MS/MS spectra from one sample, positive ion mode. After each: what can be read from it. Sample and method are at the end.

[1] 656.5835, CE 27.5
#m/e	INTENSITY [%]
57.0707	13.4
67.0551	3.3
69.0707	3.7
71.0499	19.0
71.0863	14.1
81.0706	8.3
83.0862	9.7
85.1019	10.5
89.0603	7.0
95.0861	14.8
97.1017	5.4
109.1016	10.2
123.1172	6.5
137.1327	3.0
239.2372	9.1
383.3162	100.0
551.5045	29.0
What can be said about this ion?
Ion C39H78NO6+, likely [M+NH4]+ of C39H74O6; structure open. Class: Glycerolipids. Estimated probability 1.00. Elutes at 15.5 min.
Annotated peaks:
- 57.0707: C4H9+
- 71.0499: C4H7O+
- 71.0863: C5H11+
- 81.0706: C6H9+
- 83.0862: C6H11+
- 85.1019: C6H13+
- 95.0861: C7H11+
- 97.1017: C7H13+
- 109.1016: C8H13+
- 123.1172: C9H15+
- 239.2372: C16H31O+
- 383.3162: C23H43O4+
- 551.5045: C35H67O4+

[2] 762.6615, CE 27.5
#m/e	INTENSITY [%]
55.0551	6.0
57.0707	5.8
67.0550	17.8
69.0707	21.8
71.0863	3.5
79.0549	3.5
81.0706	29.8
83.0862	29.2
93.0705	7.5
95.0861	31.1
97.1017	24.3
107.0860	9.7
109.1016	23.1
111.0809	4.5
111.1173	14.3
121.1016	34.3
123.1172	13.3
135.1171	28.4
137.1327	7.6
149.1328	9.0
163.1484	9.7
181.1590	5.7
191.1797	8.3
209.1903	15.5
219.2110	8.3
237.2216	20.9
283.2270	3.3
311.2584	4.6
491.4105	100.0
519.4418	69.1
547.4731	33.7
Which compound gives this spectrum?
Lipid: TG 44:3 (C47H84O6, [M+NH4]+). Only the total of carbons and double bonds is known. Elutes at 16.0 min.
Annotated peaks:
- 55.0551: C4H7+
- 57.0707: C4H9+
- 67.0550: C5H7+
- 69.0707: C5H9+
- 81.0706: C6H9+
- 83.0862: C6H11+
- 93.0705: C7H9+
- 95.0861: C7H11+
- 97.1017: C7H13+
- 107.0860: C8H11+
- 109.1016: C8H13+
- 111.0809: C7H11O+
- 111.1173: C8H15+
- 121.1016: C9H13+
- 123.1172: C9H15+
- 135.1171: C10H15+
- 137.1327: C10H17+
- 149.1328: C11H17+
- 163.1484: C12H19+
- 181.1590: C12H21O+
- 191.1797: C14H23+
- 209.1903: C14H25O+
- 219.2110: C16H27+
- 237.2216: C16H29O+
- 311.2584: C19H35O3+
- 491.4105: C31H55O4+
- 519.4418: C33H59O4+
- 547.4731: C35H63O4+

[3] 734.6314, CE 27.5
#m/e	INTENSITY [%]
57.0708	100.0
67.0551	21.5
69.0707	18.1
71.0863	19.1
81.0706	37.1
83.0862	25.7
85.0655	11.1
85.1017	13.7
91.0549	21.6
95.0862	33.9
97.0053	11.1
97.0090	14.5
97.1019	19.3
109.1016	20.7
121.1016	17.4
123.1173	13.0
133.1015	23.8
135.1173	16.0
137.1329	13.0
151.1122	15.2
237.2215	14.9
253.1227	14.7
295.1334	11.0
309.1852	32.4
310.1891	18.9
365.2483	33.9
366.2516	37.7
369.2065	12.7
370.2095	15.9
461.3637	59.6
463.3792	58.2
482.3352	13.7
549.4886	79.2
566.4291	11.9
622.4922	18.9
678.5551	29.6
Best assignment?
Lipid: TG 42:3 (C45H80O6, [M+NH4]+). Sum composition; the individual chains are not resolved. Elutes at 15.7 min.
Annotated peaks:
- 57.0708: C4H9+
- 67.0551: C5H7+
- 69.0707: C5H9+
- 71.0863: C5H11+
- 81.0706: C6H9+
- 83.0862: C6H11+
- 85.0655: C5H9O+
- 85.1017: C6H13+
- 91.0549: C7H7+
- 95.0862: C7H11+
- 97.1019: C7H13+
- 109.1016: C8H13+
- 121.1016: C9H13+
- 123.1173: C9H15+
- 133.1015: C10H13+
- 135.1173: C10H15+
- 137.1329: C10H17+
- 151.1122: C10H15O+
- 237.2215: C16H29O+
- 253.1227: C17H17O2+
- 309.1852: C21H25O2+
- 365.2483: C25H33O2+
- 461.3637: C29H49O4+
- 463.3792: C29H51O4+
- 549.4886: C35H65O4+

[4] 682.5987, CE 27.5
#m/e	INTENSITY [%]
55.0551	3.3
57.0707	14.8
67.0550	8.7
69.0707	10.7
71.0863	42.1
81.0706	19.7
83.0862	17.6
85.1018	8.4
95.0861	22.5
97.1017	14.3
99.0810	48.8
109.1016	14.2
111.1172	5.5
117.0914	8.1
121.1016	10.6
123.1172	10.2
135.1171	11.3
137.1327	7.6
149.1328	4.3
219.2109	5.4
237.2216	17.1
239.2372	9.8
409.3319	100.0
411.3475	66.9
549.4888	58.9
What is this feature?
Level 3: TG 38:1 | C41H76O6 | [M+NH4]+. Elutes at 15.1 min.
Annotated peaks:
- 57.0707: C4H9+
- 67.0550: C5H7+
- 69.0707: C5H9+
- 71.0863: C5H11+
- 81.0706: C6H9+
- 83.0862: C6H11+
- 85.1018: C6H13+
- 95.0861: C7H11+
- 97.1017: C7H13+
- 99.0810: C6H11O+
- 109.1016: C8H13+
- 111.1172: C8H15+
- 117.0914: C6H13O2+
- 121.1016: C9H13+
- 123.1172: C9H15+
- 135.1171: C10H15+
- 137.1327: C10H17+
- 149.1328: C11H17+
- 219.2109: C16H27+
- 237.2216: C16H29O+
- 239.2372: C16H31O+
- 409.3319: C25H45O4+
- 411.3475: C25H47O4+
- 549.4888: C35H65O4+

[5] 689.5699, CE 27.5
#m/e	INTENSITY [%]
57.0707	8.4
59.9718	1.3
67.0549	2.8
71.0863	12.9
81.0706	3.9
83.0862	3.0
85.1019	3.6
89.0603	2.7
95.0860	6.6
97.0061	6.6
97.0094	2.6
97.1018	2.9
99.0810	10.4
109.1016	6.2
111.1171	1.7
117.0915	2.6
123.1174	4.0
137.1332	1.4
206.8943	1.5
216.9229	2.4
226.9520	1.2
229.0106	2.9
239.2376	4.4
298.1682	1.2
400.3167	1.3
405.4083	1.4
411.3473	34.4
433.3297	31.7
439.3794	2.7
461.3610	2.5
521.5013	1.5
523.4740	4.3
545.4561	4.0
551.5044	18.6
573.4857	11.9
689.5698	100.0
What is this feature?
Ion C41H78NaO6+, likely [M+Na]+ of C41H78O6; structure open. Class: Glycerolipids. Estimated probability 0.97. Elutes at 16.4 min.
Annotated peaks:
- 57.0707: C4H9+
- 67.0549: C5H7+
- 71.0863: C5H11+
- 81.0706: C6H9+
- 83.0862: C6H11+
- 85.1019: C6H13+
- 95.0860: C7H11+
- 97.1018: C7H13+
- 99.0810: C6H11O+
- 109.1016: C8H13+
- 111.1171: C8H15+
- 117.0915: C6H13O2+
- 123.1174: C9H15+
- 137.1332: C10H17+
- 239.2376: C16H31O+
- 405.4083: C26H54NaO+
- 433.3297: C25H46NaO4+
- 461.3610: C27H50NaO4+
- 545.4561: C33H62NaO4+
- 573.4857: C35H66NaO4+
- 689.5698: C41H78NaO6+ (precursor)

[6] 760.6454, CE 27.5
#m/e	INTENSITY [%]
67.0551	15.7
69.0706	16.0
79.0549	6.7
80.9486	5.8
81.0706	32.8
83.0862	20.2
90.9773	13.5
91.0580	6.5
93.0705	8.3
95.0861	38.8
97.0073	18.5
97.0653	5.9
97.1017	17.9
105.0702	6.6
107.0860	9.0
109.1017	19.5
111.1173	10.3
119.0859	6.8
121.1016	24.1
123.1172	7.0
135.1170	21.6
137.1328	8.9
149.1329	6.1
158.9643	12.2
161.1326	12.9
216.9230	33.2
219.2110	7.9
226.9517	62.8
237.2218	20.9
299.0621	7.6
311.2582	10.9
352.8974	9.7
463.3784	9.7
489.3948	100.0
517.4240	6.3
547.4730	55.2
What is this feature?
triacylglycerol; TG 44:4; C47H82O6; [M+NH4]+. Elutes at 15.2 min.
Annotated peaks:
- 67.0551: C5H7+
- 69.0706: C5H9+
- 79.0549: C6H7+
- 81.0706: C6H9+
- 83.0862: C6H11+
- 93.0705: C7H9+
- 95.0861: C7H11+
- 97.0653: C6H9O+
- 97.1017: C7H13+
- 105.0702: C8H9+
- 107.0860: C8H11+
- 109.1017: C8H13+
- 111.1173: C8H15+
- 119.0859: C9H11+
- 121.1016: C9H13+
- 123.1172: C9H15+
- 135.1170: C10H15+
- 137.1328: C10H17+
- 149.1329: C11H17+
- 161.1326: C12H17+
- 219.2110: C16H27+
- 237.2218: C16H29O+
- 311.2582: C19H35O3+
- 463.3784: C29H51O4+
- 489.3948: C31H53O4+
- 547.4730: C35H63O4+

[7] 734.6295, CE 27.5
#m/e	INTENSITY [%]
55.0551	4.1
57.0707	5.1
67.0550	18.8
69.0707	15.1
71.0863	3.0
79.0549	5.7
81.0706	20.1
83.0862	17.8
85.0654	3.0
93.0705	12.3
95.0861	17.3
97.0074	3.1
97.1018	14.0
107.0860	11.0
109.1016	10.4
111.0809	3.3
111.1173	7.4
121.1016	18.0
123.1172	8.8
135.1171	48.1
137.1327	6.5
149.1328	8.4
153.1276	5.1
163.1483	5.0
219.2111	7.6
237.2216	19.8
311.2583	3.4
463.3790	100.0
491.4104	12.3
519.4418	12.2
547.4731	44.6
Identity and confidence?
Level 3: TG 42:3 | C45H80O6 | [M+NH4]+. Elutes at 15.0 min.
Annotated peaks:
- 55.0551: C4H7+
- 57.0707: C4H9+
- 67.0550: C5H7+
- 69.0707: C5H9+
- 79.0549: C6H7+
- 81.0706: C6H9+
- 83.0862: C6H11+
- 93.0705: C7H9+
- 95.0861: C7H11+
- 97.1018: C7H13+
- 107.0860: C8H11+
- 109.1016: C8H13+
- 111.1173: C8H15+
- 121.1016: C9H13+
- 123.1172: C9H15+
- 135.1171: C10H15+
- 137.1327: C10H17+
- 149.1328: C11H17+
- 153.1276: C10H17O+
- 163.1483: C12H19+
- 219.2111: C16H27+
- 237.2216: C16H29O+
- 463.3790: C29H51O4+
- 491.4104: C31H55O4+
- 519.4418: C33H59O4+
- 547.4731: C35H63O4+

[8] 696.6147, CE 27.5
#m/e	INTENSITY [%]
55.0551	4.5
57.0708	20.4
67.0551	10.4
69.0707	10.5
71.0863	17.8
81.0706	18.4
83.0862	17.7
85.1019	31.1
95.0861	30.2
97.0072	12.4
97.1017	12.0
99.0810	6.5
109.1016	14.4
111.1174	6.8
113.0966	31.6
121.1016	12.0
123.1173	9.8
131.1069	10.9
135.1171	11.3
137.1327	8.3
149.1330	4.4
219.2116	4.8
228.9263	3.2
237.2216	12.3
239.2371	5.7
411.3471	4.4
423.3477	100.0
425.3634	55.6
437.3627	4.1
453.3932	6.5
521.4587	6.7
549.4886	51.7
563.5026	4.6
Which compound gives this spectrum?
[M+NH4]+ of TG 39:1, C42H78O6 (rule-based lipid annotation). Sum composition; the individual chains are not resolved. Elutes at 15.6 min.
Annotated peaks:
- 55.0551: C4H7+
- 57.0708: C4H9+
- 67.0551: C5H7+
- 69.0707: C5H9+
- 71.0863: C5H11+
- 81.0706: C6H9+
- 83.0862: C6H11+
- 85.1019: C6H13+
- 95.0861: C7H11+
- 97.1017: C7H13+
- 99.0810: C6H11O+
- 109.1016: C8H13+
- 111.1174: C8H15+
- 113.0966: C7H13O+
- 121.1016: C9H13+
- 123.1173: C9H15+
- 131.1069: C7H15O2+
- 135.1171: C10H15+
- 137.1327: C10H17+
- 149.1330: C11H17+
- 219.2116: C16H27+
- 237.2216: C16H29O+
- 239.2371: C16H31O+
- 411.3471: C25H47O4+
- 423.3477: C26H47O4+
- 425.3634: C26H49O4+
- 437.3627: C27H49O4+
- 521.4587: C33H61O4+
- 549.4886: C35H65O4+

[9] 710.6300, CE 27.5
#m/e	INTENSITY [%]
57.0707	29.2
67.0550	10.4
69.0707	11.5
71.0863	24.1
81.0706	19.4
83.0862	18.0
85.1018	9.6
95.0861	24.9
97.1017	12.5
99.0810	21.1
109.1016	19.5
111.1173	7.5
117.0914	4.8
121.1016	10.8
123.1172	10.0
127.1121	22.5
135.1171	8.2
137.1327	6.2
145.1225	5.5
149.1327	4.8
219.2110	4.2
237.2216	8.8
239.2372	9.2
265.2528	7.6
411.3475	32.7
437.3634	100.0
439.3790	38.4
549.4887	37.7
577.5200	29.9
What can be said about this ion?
triacylglycerol; TG 40:1; C43H80O6; [M+NH4]+. Sum composition; the individual chains are not resolved. Elutes at 16.3 min.
Annotated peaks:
- 57.0707: C4H9+
- 67.0550: C5H7+
- 69.0707: C5H9+
- 71.0863: C5H11+
- 81.0706: C6H9+
- 83.0862: C6H11+
- 85.1018: C6H13+
- 95.0861: C7H11+
- 97.1017: C7H13+
- 99.0810: C6H11O+
- 109.1016: C8H13+
- 111.1173: C8H15+
- 117.0914: C6H13O2+
- 121.1016: C9H13+
- 123.1172: C9H15+
- 127.1121: C8H15O+
- 135.1171: C10H15+
- 137.1327: C10H17+
- 145.1225: C8H17O2+
- 149.1327: C11H17+
- 219.2110: C16H27+
- 237.2216: C16H29O+
- 239.2372: C16H31O+
- 265.2528: C18H33O+
- 411.3475: C25H47O4+
- 437.3634: C27H49O4+
- 439.3790: C27H51O4+
- 549.4887: C35H65O4+
- 577.5200: C37H69O4+

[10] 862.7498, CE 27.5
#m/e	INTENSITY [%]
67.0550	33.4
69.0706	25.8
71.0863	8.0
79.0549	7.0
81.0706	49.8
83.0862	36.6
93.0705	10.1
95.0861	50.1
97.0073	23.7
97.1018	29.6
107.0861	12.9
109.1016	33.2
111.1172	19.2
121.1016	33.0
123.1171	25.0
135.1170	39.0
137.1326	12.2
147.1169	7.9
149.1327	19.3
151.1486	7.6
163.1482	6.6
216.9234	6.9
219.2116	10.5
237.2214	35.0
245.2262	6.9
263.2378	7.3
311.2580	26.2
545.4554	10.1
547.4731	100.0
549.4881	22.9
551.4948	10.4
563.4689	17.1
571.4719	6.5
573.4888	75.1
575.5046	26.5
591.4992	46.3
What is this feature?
Tentative composition C53H100NO7+. Elutes at 14.9 min.
Annotated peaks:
- 67.0550: C5H7+
- 69.0706: C5H9+
- 71.0863: C5H11+
- 79.0549: C6H7+
- 81.0706: C6H9+
- 83.0862: C6H11+
- 93.0705: C7H9+
- 95.0861: C7H11+
- 97.1018: C7H13+
- 107.0861: C8H11+
- 109.1016: C8H13+
- 111.1172: C8H15+
- 121.1016: C9H13+
- 123.1171: C9H15+
- 135.1170: C10H15+
- 137.1326: C10H17+
- 147.1169: C11H15+
- 149.1327: C11H17+
- 151.1486: C11H19+
- 163.1482: C12H19+
- 219.2116: C16H27+
- 237.2214: C16H29O+
- 245.2262: C18H29+
- 263.2378: C18H31O+
- 311.2580: C19H35O3+
- 547.4731: C35H63O4+
- 549.4881: C35H65O4+
- 563.4689: C35H63O5+
- 573.4888: C37H65O4+
- 575.5046: C37H67O4+
- 591.4992: C37H67O5+

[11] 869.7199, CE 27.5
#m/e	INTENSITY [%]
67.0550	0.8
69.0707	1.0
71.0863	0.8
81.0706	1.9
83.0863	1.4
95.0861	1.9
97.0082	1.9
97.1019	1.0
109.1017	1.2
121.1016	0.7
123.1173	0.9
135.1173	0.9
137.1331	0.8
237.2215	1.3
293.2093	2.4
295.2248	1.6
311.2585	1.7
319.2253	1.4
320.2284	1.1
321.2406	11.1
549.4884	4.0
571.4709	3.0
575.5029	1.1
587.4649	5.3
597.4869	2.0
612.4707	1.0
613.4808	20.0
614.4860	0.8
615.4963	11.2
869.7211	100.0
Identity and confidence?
Tentative composition C53H98NaO7+. Elutes at 16.2 min.
Annotated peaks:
- 67.0550: C5H7+
- 69.0707: C5H9+
- 81.0706: C6H9+
- 83.0863: C6H11+
- 95.0861: C7H11+
- 97.1019: C7H13+
- 109.1017: C8H13+
- 123.1173: C9H15+
- 135.1173: C10H15+
- 137.1331: C10H17+
- 237.2215: C16H29O+
- 293.2093: C16H30NaO3+
- 295.2248: C16H32NaO3+
- 311.2585: C19H35O3+
- 319.2253: C18H32NaO3+
- 321.2406: C18H34NaO3+
- 571.4709: C35H64NaO4+
- 575.5029: C35H68NaO4+
- 587.4649: C35H64NaO5+
- 597.4869: C37H66NaO4+
- 613.4808: C37H66NaO5+
- 615.4963: C37H68NaO5+
- 869.7211: C53H98NaO7+ (precursor)

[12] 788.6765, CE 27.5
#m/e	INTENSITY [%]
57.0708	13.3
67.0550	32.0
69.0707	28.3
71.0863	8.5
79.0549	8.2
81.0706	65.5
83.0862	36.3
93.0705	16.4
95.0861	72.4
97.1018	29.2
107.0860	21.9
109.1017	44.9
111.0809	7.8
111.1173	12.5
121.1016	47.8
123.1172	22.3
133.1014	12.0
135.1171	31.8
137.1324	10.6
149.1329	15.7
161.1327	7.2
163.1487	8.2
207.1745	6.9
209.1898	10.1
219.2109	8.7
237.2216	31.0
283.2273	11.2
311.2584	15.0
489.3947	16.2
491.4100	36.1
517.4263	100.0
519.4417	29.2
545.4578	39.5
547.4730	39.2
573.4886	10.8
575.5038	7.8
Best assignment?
Lipid: TG 46:4 (C49H86O6, [M+NH4]+). Sum composition; the individual chains are not resolved. Elutes at 16.3 min.
Annotated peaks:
- 57.0708: C4H9+
- 67.0550: C5H7+
- 69.0707: C5H9+
- 71.0863: C5H11+
- 79.0549: C6H7+
- 81.0706: C6H9+
- 83.0862: C6H11+
- 93.0705: C7H9+
- 95.0861: C7H11+
- 97.1018: C7H13+
- 107.0860: C8H11+
- 109.1017: C8H13+
- 111.0809: C7H11O+
- 111.1173: C8H15+
- 121.1016: C9H13+
- 123.1172: C9H15+
- 133.1014: C10H13+
- 135.1171: C10H15+
- 137.1324: C10H17+
- 149.1329: C11H17+
- 161.1327: C12H17+
- 163.1487: C12H19+
- 207.1745: C14H23O+
- 219.2109: C16H27+
- 237.2216: C16H29O+
- 283.2273: C17H31O3+
- 311.2584: C19H35O3+
- 489.3947: C31H53O4+
- 491.4100: C31H55O4+
- 517.4263: C33H57O4+
- 519.4417: C33H59O4+
- 545.4578: C35H61O4+
- 547.4730: C35H63O4+
- 573.4886: C37H65O4+
- 575.5038: C37H67O4+

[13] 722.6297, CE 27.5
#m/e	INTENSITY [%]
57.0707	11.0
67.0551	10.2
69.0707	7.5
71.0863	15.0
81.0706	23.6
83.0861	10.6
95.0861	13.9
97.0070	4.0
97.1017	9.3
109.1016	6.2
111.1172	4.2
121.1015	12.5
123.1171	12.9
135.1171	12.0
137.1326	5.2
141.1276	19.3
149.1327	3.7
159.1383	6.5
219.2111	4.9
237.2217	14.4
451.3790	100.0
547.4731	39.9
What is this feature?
[M+NH4]+ of TG 41:2, C44H80O6 (rule-based lipid annotation). Elutes at 15.3 min.
Annotated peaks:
- 57.0707: C4H9+
- 67.0551: C5H7+
- 69.0707: C5H9+
- 71.0863: C5H11+
- 81.0706: C6H9+
- 83.0861: C6H11+
- 95.0861: C7H11+
- 97.1017: C7H13+
- 109.1016: C8H13+
- 111.1172: C8H15+
- 121.1015: C9H13+
- 123.1171: C9H15+
- 135.1171: C10H15+
- 137.1326: C10H17+
- 141.1276: C9H17O+
- 159.1383: C9H19O2+
- 219.2111: C16H27+
- 237.2217: C16H29O+
- 451.3790: C28H51O4+
- 547.4731: C35H63O4+

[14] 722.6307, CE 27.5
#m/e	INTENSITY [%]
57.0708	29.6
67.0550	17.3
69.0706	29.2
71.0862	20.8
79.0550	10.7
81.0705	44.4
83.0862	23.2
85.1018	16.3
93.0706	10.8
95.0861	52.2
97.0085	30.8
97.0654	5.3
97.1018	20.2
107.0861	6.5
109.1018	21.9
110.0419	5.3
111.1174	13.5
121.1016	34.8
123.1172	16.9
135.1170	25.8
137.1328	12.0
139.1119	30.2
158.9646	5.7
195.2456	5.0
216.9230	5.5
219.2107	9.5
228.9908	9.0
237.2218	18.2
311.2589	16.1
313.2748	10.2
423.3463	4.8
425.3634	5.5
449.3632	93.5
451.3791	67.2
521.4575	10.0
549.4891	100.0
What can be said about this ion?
Lipid: TG 41:2 (C44H80O6, [M+NH4]+). Only the total of carbons and double bonds is known. Elutes at 15.8 min.
Annotated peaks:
- 57.0708: C4H9+
- 67.0550: C5H7+
- 69.0706: C5H9+
- 71.0862: C5H11+
- 79.0550: C6H7+
- 81.0705: C6H9+
- 83.0862: C6H11+
- 85.1018: C6H13+
- 93.0706: C7H9+
- 95.0861: C7H11+
- 97.0654: C6H9O+
- 97.1018: C7H13+
- 107.0861: C8H11+
- 109.1018: C8H13+
- 111.1174: C8H15+
- 121.1016: C9H13+
- 123.1172: C9H15+
- 135.1170: C10H15+
- 137.1328: C10H17+
- 139.1119: C9H15O+
- 219.2107: C16H27+
- 237.2218: C16H29O+
- 311.2589: C19H35O3+
- 313.2748: C19H37O3+
- 425.3634: C26H49O4+
- 449.3632: C28H49O4+
- 451.3791: C28H51O4+
- 521.4575: C33H61O4+
- 549.4891: C35H65O4+

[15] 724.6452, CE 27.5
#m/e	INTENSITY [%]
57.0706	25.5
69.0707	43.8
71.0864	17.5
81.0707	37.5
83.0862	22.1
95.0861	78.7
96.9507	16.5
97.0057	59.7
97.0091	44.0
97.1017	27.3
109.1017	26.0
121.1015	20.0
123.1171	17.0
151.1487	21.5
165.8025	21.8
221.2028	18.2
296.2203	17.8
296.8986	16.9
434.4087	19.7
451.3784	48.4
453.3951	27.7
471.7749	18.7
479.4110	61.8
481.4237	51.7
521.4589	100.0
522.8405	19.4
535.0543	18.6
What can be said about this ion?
[M+NH4]+ of TG 41:1, C44H82O6 (rule-based lipid annotation). Elutes at 16.2 min.
Annotated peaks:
- 57.0706: C4H9+
- 69.0707: C5H9+
- 71.0864: C5H11+
- 81.0707: C6H9+
- 83.0862: C6H11+
- 95.0861: C7H11+
- 97.1017: C7H13+
- 109.1017: C8H13+
- 121.1015: C9H13+
- 123.1171: C9H15+
- 151.1487: C11H19+
- 451.3784: C28H51O4+
- 453.3951: C28H53O4+
- 479.4110: C30H55O4+
- 521.4589: C33H61O4+

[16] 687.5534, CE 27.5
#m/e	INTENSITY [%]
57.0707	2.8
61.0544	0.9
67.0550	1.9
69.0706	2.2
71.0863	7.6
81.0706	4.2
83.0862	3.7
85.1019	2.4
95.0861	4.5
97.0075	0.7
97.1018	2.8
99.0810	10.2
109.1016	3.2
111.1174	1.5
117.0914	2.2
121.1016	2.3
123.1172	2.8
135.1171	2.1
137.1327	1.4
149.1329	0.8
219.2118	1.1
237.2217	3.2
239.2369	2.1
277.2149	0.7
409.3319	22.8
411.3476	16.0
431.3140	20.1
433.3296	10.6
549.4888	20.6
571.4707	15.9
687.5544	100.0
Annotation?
Ion C41H76NaO6+, likely [M+Na]+ of C41H76O6; structure open. Class: Glycerolipids. Estimated probability 0.99. Elutes at 15.1 min.
Annotated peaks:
- 57.0707: C4H9+
- 67.0550: C5H7+
- 69.0706: C5H9+
- 71.0863: C5H11+
- 81.0706: C6H9+
- 83.0862: C6H11+
- 85.1019: C6H13+
- 95.0861: C7H11+
- 97.1018: C7H13+
- 99.0810: C6H11O+
- 109.1016: C8H13+
- 111.1174: C8H15+
- 117.0914: C6H13O2+
- 121.1016: C9H13+
- 123.1172: C9H15+
- 135.1171: C10H15+
- 137.1327: C10H17+
- 219.2118: C16H27+
- 237.2217: C16H29O+
- 239.2369: C16H31O+
- 431.3140: C25H44NaO4+
- 433.3296: C25H46NaO4+
- 571.4707: C35H64NaO4+
- 687.5544: C41H76NaO6+ (precursor)

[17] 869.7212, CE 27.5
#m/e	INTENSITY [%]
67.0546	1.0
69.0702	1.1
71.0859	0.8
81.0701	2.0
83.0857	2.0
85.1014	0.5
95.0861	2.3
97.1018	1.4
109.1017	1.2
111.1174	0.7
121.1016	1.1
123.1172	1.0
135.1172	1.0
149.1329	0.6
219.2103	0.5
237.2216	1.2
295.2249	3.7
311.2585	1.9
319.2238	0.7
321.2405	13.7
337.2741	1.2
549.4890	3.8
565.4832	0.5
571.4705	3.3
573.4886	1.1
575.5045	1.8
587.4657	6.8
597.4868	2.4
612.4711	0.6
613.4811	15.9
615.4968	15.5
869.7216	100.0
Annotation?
Tentative composition C53H98NaO7+. Elutes at 15.8 min.
Annotated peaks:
- 67.0546: C5H7+
- 69.0702: C5H9+
- 71.0859: C5H11+
- 81.0701: C6H9+
- 83.0857: C6H11+
- 95.0861: C7H11+
- 97.1018: C7H13+
- 109.1017: C8H13+
- 111.1174: C8H15+
- 121.1016: C9H13+
- 123.1172: C9H15+
- 135.1172: C10H15+
- 237.2216: C16H29O+
- 295.2249: C16H32NaO3+
- 311.2585: C19H35O3+
- 321.2405: C18H34NaO3+
- 571.4705: C35H64NaO4+
- 587.4657: C35H64NaO5+
- 597.4868: C37H66NaO4+
- 613.4811: C37H66NaO5+
- 615.4968: C37H68NaO5+
- 869.7216: C53H98NaO7+ (precursor)

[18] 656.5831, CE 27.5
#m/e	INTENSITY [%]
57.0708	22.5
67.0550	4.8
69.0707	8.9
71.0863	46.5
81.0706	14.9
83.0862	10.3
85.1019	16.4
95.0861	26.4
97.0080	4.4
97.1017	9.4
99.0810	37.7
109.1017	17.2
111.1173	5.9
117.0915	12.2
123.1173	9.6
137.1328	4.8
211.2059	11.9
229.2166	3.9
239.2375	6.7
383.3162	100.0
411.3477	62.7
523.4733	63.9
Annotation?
[M+NH4]+ of TG 36:0, C39H74O6 (rule-based lipid annotation). Elutes at 15.2 min.
Annotated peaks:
- 57.0708: C4H9+
- 67.0550: C5H7+
- 69.0707: C5H9+
- 71.0863: C5H11+
- 81.0706: C6H9+
- 83.0862: C6H11+
- 85.1019: C6H13+
- 95.0861: C7H11+
- 97.1017: C7H13+
- 99.0810: C6H11O+
- 109.1017: C8H13+
- 111.1173: C8H15+
- 117.0915: C6H13O2+
- 123.1173: C9H15+
- 137.1328: C10H17+
- 211.2059: C14H27O+
- 239.2375: C16H31O+
- 383.3162: C23H43O4+
- 411.3477: C25H47O4+
- 523.4733: C33H63O4+

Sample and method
Species: Homo sapiens
Mass spectrometer: Thermo Q Exactive Orbitrap
Sample metadata: strain: TERT-hWA; extract: hexane phase; material: Adipocyte spheroids; treatment: adipogenic differentiation cocktail; time: day 12; method: hexane phase; reversed phase C18; positive mode
Dataset: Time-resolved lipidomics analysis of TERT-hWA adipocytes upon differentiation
